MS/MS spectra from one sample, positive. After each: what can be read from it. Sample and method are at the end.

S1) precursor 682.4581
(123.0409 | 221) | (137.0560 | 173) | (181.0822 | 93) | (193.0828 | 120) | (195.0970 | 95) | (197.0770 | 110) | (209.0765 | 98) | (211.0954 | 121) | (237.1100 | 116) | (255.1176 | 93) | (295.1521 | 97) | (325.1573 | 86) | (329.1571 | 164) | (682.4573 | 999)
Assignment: Not annotated. RT 10.6 min.

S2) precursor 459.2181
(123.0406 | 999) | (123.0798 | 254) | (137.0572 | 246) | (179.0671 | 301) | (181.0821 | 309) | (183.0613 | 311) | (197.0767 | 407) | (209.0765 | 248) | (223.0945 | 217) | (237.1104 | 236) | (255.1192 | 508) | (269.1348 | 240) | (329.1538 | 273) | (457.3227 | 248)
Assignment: Not annotated. RT 10.6 min.

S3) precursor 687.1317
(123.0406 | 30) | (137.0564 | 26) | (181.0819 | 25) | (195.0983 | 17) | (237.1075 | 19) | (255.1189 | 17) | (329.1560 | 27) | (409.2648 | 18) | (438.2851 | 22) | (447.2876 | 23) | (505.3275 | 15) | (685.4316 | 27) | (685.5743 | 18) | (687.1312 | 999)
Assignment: No confident match or formula. RT 10.7 min.

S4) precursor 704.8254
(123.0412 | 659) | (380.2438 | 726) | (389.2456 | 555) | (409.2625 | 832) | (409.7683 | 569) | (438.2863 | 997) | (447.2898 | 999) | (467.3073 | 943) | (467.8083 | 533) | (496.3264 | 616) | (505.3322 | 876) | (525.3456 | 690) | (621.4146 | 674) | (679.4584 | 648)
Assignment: Unassigned. RT 11.0 min.

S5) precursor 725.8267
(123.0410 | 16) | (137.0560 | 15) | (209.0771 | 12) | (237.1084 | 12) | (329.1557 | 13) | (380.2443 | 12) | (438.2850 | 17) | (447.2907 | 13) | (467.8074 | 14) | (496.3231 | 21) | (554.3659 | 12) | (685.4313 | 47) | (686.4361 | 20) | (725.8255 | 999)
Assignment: No annotation. RT 11.2 min.

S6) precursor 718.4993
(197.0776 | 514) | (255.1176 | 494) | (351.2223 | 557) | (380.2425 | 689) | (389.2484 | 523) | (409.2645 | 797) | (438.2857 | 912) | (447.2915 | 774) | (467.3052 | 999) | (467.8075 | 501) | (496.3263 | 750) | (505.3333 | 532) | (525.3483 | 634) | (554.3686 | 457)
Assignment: Unknown. RT 11.3 min.

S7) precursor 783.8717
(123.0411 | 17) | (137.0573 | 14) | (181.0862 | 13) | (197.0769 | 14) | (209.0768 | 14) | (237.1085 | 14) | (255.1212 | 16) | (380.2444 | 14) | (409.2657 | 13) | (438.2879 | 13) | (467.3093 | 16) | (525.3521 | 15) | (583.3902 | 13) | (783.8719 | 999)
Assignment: No annotation. RT 12.1 min.

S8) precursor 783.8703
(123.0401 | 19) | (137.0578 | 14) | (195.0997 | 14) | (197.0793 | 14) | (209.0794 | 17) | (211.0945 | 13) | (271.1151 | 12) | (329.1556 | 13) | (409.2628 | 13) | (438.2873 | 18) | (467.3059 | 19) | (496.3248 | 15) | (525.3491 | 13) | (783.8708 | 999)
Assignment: Unknown. RT 12.1 min.

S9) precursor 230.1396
(107.0598 | 375) C6H7N2+ | (116.9513 | 71) | (117.9577 | 56) | (118.9676 | 186) | (119.9649 | 51) | (124.0870 | 747) C6H10N3+ | (125.0906 | 61) | (128.9631 | 57) | (134.9601 | 50) | (148.0863 | 410) C8H10N3+ (loss of C4H6N2) | (149.0818 | 330) C7H9N4+ (loss of C5H7N) | (172.0867 | 61) C10H10N3+ (loss of C2H6N2) | (189.1127 | 123) C10H13N4+ (loss of C2H3N) | (230.1398 | 999) C12H16N5+ (precursor)
Assignment: Ion formula C12H16N5+; adduct and structure open. Likely class: Diazines. (p = 1.00). RT 12.2 min.

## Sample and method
Source: Mus musculus
MS platform: maXis
Preparation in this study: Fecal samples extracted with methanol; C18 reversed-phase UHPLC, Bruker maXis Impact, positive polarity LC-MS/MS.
Sample metadata: method: C18 RP-UHPLC, positive mode, maXis Impact; extract: methanol; material: feces
Dataset: SEED Mouse Fecal
